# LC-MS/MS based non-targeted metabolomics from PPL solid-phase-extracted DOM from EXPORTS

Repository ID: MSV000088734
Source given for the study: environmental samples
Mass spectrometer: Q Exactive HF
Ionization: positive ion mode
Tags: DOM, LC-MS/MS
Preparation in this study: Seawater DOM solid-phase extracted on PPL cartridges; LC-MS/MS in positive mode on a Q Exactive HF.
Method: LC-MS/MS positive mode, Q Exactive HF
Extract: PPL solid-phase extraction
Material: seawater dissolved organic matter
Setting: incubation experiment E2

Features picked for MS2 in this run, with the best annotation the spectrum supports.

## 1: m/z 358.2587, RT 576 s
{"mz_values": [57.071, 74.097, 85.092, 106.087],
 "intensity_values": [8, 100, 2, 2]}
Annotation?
The ion is C19H36NO5+. Estimated probability 0.93.

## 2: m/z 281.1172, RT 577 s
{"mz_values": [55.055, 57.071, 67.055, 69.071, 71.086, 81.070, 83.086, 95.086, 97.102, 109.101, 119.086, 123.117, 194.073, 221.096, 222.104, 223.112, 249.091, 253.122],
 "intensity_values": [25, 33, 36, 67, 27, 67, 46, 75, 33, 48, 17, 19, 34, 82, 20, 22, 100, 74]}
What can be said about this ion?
The ion is C18H17O3+. Estimated probability 0.99.

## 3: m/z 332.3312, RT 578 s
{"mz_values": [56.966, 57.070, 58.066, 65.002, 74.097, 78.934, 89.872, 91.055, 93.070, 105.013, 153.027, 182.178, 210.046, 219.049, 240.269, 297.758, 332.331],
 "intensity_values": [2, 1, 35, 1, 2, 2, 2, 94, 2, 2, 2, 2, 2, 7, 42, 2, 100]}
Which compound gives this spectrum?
The ion is C23H42N+. Class: Benzene and substituted derivatives. Estimated probability 1.00.
